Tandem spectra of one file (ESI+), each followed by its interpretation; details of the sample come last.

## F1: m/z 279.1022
m=261.091;h=999 [C18H13O2+ loss of H2O]
m=243.080;h=274 [C18H11O+ loss of 2 H2O]
m=279.101;h=230 [precursor]
m=215.086;h=222 [C17H11+ loss of CH2O2 + H2O]
m=233.096;h=99 [C17H13O+ loss of CH2O2]
m=183.045;h=74 [C12H7O2+ loss of C6H8O]
m=205.101;h=51 [C16H13+ loss of C2H2O3]
-> Ion C18H15O3+, likely [M+H]+ of C18H14O3; structure open. Estimated probability 0.89. Elutes at 3.6 min.

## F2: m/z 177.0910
m=149.096;h=999 [C10H13O+ loss of CO]
m=177.091;h=499 [precursor]
m=121.101;h=212 [C9H13+ loss of C2O2]
m=93.070;h=179 [C7H9+ loss of C4H4O2]
m=131.086;h=101 [C10H11+ loss of CH2O2]
m=109.101;h=81
m=105.070;h=59 [C8H9+ loss of C3H4O2]
m=121.065;h=58 [C8H9O+ loss of C3H4O]
m=91.054;h=54 [C7H7+ loss of C4H6O2]
m=107.086;h=46 [C8H11+ loss of C3H2O2]
-> Composition C11H13O2+; not identified further. Estimated probability 1.00. Elutes at 2.7 min.

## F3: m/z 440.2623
m=440.262;h=999 [precursor]
m=280.152;h=231 [C13H23NNaO4+ loss of C8H16O3]
m=183.099;h=114 [C8H16NaO3+]
m=353.229;h=113 [C18H34NaO5+ loss of C3H5NO2]
m=422.251;h=70 [C21H37NNaO6+ loss of H2O]
m=128.032;h=45 [C3H7NNaO3+]
m=330.180;h=35
m=53.026;h=24
-> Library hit: 3-hydroxy-2-[[3-(3-hydroxy-6-methylheptanoyl)oxy-8-methylnonanoyl]amino]propanoic acid; C21H39NO7; [M+Na]+; CC(C)CCCCC(CC(=O)NC(CO)C(=O)O)OC(=O)CC(O)CCC(C)C. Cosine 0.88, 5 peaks. Elutes at 9.9 min.

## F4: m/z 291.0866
m=249.076;h=999 [C13H13O5+ loss of C2H2O]
m=233.044;h=707 [C12H9O5+ loss of C3H6O]
m=231.065;h=678 [C13H11O4+ loss of C2H4O2]
m=291.086;h=507 [precursor]
m=273.076;h=145 [C15H13O5+ loss of H2O]
m=207.065;h=140 [C11H11O4+ loss of C4H4O2]
m=203.070;h=50 [C12H11O3+ loss of C3H4O3]
-> Neutral formula C15H14O6 ([M+H]+); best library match Fonsecin, SMILES COc1cc(O)cc2cc3c(c(O)c12)C(=O)CC(C)(O)O3. Elutes at 2.7 min.

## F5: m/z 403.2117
m=139.039;h=999 [C7H7O3+]
m=403.206;h=395
m=89.060;h=324
m=297.149;h=312 [C19H21O3+ loss of C4H10O3]
m=143.085;h=278 [C11H11+]
m=83.049;h=277 [C5H7O+]
m=285.148;h=219 [C18H21O3+ loss of C5H10O3]
m=71.049;h=187 [C4H7O+]
m=167.071;h=166 [C9H11O3+]
m=131.085;h=163 [C10H11+]
-> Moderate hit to Citreoviridin, COc1cc(=O)oc(C=CC=CC=CC(C)=CC2(C)OC(C)C(C)(O)C2O)c1C; C23H30O6 as [M+H]+. The formula is firmer than the structure. Ambiguous: Citreoviridin 1b (COc1cc(C=CC=CC=CC(C)=CC2(C)OC(C)C(C)(O)C2O)oc(=O)c1C) fits too. Elutes at 7.7 min.

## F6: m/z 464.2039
m=120.081;h=999 [C8H10N+]
m=115.058;h=449 [C6H11S+]
m=464.203;h=365 [precursor]
m=125.096;h=311 [C8H13O+]
m=250.101;h=200 [C12H16N3OS+]
m=203.031;h=165 [C7H11N2OS2+]
m=73.011;h=155 [C3H5S+]
m=406.162;h=142 [C20H28N3O2S2+ loss of C3H6O]
m=55.018;h=139 [C3H3O+]
m=188.053;h=112 [C11H10NS+]
-> Ion C23H34N3O3S2+, likely [M+H]+ of C23H33N3O3S2; structure open. Estimated probability 0.91. Elutes at 8.9 min.
Ranked candidates for C23H33N3O3S2 [M+H]+: Thioamycolamide D, CC(C)CCC1CC(=O)NC(Cc2ccccc2)C2=NC(CS2)C(=O)NC(CO)CS1 0.40; CCCCCC1CC(=O)NC(Cc2ccccc2)C2=NC(CS2)C(=O)NC(CO)CS1 (in silico) 0.05; not listed 0.55

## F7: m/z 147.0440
m=119.049;h=999 [C8H7O+ loss of CO]
m=147.044;h=779 [precursor]
m=91.054;h=399 [C7H7+ loss of C2O2]
m=137.012;h=69
m=124.015;h=49
-> Composition C9H7O2+; not identified further. Estimated probability 1.00. Elutes at 1.5 min.

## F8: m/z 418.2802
m=106.050;h=999 [C3H8NO3+]
m=258.170;h=282 [C13H24NO4+ from *C(CCCCC(C)C)CC(=O)NC(CO)C(=O)O]
m=60.045;h=236 [C2H6NO+]
m=88.039;h=186 [C3H6NO2+]
m=135.117;h=100 [C10H15+]
m=69.070;h=85 [C5H9+]
m=276.180;h=61 [C13H26NO5+ from *OC(CCCCC(C)C)CC(=O)NC(CO)C(=O)O]
m=240.159;h=57 [C13H22NO3+ loss of C8H18O4]
m=153.127;h=49 [C10H17O+]
m=130.050;h=48 [C5H8NO3+]
-> Putatively 3-hydroxy-2-[[3-(3-hydroxy-6-methylheptanoyl)oxy-8-methylnonanoyl]amino]propanoic acid (C21H39NO7, [M+H]+): CC(C)CCCCC(CC(=O)NC(CO)C(=O)O)OC(=O)CC(O)CCC(C)C. Elutes at 9.9 min.

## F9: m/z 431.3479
m=84.081;h=999 [C5H10N+]
m=395.327;h=755 [C23H43N2O3+ loss of 2 H2O]
m=353.317;h=598 [C21H41N2O2+ loss of C2H6O3]
m=102.091;h=579 [C5H12NO+]
m=161.129;h=558 [C7H17N2O2+]
m=413.335;h=177
m=86.097;h=156 [C5H12N+]
m=119.118;h=128 [C5H15N2O+]
m=144.102;h=124 [C7H14NO2+]
m=371.327;h=65 [C21H43N2O3+ loss of C2H4O2]
-> Ion formula probably C23H47N2O5+. Class: Fatty Acyls. Estimated probability 0.79. Elutes at 5.1 min.

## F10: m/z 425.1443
m=187.039;h=999 [C11H7O3+]
m=191.034;h=173 [C10H7O4+]
m=59.050;h=150 [C3H7O+]
m=245.081;h=77 [C14H13O4+ loss of C6H12O6]
m=263.092;h=66 [C14H15O5+ loss of C6H10O5]
m=203.070;h=52 [C12H11O3+]
m=85.029;h=40 [C4H5O2+]
-> Ion C20H25O10+, likely [M+H]+ of C20H24O10; structure open. Estimated probability 0.98. Elutes at 1.1 min.
Ranked candidates for C20H24O10 [M+H]+: Apterin, CC(C)(OC1OC(CO)C(O)C(O)C1O)C1Oc2ccc3ccc(=O)oc3c2C1O 0.21; Smyrindioloside, CC(C)(OC1OC(CO)C(O)C(O)C1O)C1Oc2cc3oc(=O)ccc3cc2C1O 0.16; CC(C)(O)C1Oc2cc3oc(=O)ccc3cc2C1OC1OC(CO)C(O)C(O)C1O 0.15; CC(C)(O)C1Oc2ccc3ccc(=O)oc3c2C1OC1OC(CO)C(O)C(O)C1O (in silico) 0.03; not listed 0.45

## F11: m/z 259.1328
m=259.133;h=999 [precursor]
m=167.070;h=379 [C9H11O3+ loss of C7H8]
m=139.039;h=320 [C7H7O3+ loss of C9H12]
m=93.070;h=198 [C7H9+ loss of C9H10O3]
m=83.049;h=192 [C5H7O+ loss of C11H12O2]
m=105.070;h=183 [C8H9+ loss of C8H10O3]
m=231.138;h=180 [C15H19O2+ loss of CO]
m=147.080;h=172 [C10H11O+ loss of C6H8O2]
m=91.054;h=99 [C7H7+ loss of C9H12O3]
m=227.107;h=98 [C15H15O2+ loss of CH4O]
-> Composition C16H19O3+; not identified further. Estimated probability 1.00. Elutes at 7.3 min.

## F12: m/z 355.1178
m=297.076;h=999 [C17H13O5+ loss of C3H6O]
m=355.118;h=551 [precursor]
m=271.060;h=346 [C15H11O5+ loss of C5H8O]
m=285.076;h=160 [C16H13O5+ loss of C4H6O]
m=282.053;h=132 [C16H10O5+•]
m=337.107;h=91 [C20H17O5+ loss of H2O]
-> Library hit: Chaetoxanthone B; C20H18O6; [M+H]+; COc1cccc2oc3cc4c(c(O)c3c(=O)c12)C1CCCC(C)(O4)O1. Elutes at 12.8 min.

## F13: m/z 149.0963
m=149.096;h=999 [precursor]
m=121.101;h=407 [C9H13+ loss of CO]
m=131.086;h=227 [C10H11+ loss of H2O]
m=91.054;h=219 [C7H7+ loss of C3H6O]
m=105.070;h=195 [C8H9+ loss of C2H4O]
m=93.070;h=174 [C7H9+ loss of C3H4O]
m=121.065;h=150 [C8H9O+ loss of C2H4]
m=116.062;h=82 [C9H8+•]
m=79.054;h=64 [C6H7+ loss of C4H6O]
m=123.080;h=52 [C8H11O+ loss of C2H2]
-> Composition C10H13O+; not identified further. Estimated probability 1.00. Elutes at 2.9 min.

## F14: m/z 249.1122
m=249.112;h=999 [precursor]
m=159.081;h=321 [C11H11O+ loss of C3H6O3]
m=187.075;h=255 [C12H11O2+ loss of C2H6O2]
m=131.086;h=167 [C10H11+ loss of C4H6O4]
m=189.091;h=130 [C12H13O2+ loss of C2H4O2]
m=204.078;h=123 [C12H12O3+•]
m=129.070;h=113 [C10H9+ loss of C4H8O4]
m=161.096;h=94 [C11H13O+ loss of C3H4O3]
m=231.102;h=92 [C14H15O3+ loss of H2O]
m=157.065;h=77 [C11H9O+ loss of C3H8O3]
-> Composition C14H17O4+; not identified further. Estimated probability 1.00. Elutes at 0.9 min.

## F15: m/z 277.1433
m=93.070;h=999 [C7H9+ loss of C9H12O4]
m=121.101;h=657 [C9H13+ loss of C7H8O4]
m=107.086;h=403 [C8H11+ loss of C8H10O4]
m=149.133;h=369 [C11H17+ loss of C5H4O4]
m=135.117;h=346 [C10H15+ loss of C6H6O4]
m=79.054;h=327 [C6H7+ loss of C10H14O4]
m=95.086;h=317 [C7H11+ loss of C9H10O4]
m=81.070;h=218 [C6H9+ loss of C10H12O4]
m=277.144;h=210 [precursor]
m=131.086;h=160 [C10H11+ loss of C6H10O4]
-> Best formula C16H20O4 as [M+H]+; not identified further. Elutes at 6.9 min.

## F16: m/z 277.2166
m=277.216;h=999 [precursor]
m=135.117;h=871 [C10H15+ loss of C8H14O2]
m=93.070;h=864 [C7H9+ loss of C11H20O2]
m=107.086;h=661 [C8H11+ loss of C10H18O2]
m=121.101;h=555 [C9H13+ loss of C9H16O2]
m=81.070;h=453 [C6H9+ loss of C12H20O2]
m=79.054;h=406 [C6H7+ loss of C12H22O2]
m=95.086;h=283 [C7H11+ loss of C11H18O2]
m=149.133;h=241 [C11H17+ loss of C7H12O2]
m=67.055;h=225 [C5H7+]
-> Composition C18H29O2+; not identified further. Estimated probability 1.00. Elutes at 12.5 min.

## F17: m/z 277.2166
m=277.216;h=999 [precursor]
m=149.133;h=357 [C11H17+ loss of C7H12O2]
m=121.101;h=333 [C9H13+ loss of C9H16O2]
m=135.117;h=300 [C10H15+ loss of C8H14O2]
m=93.070;h=287 [C7H9+ loss of C11H20O2]
m=107.086;h=284 [C8H11+ loss of C10H18O2]
m=81.070;h=251 [C6H9+ loss of C12H20O2]
m=95.086;h=226 [C7H11+ loss of C11H18O2]
m=79.054;h=174 [C6H7+ loss of C12H22O2]
m=67.055;h=168 [C5H7+]
-> Composition C18H29O2+; not identified further. Estimated probability 1.00. Elutes at 6.6 min.

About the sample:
Acquired on: Q Exactive
Preparation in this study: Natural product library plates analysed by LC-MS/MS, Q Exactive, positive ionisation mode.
Method: Q Exactive, positive mode
Material: natural product library plate
Dataset: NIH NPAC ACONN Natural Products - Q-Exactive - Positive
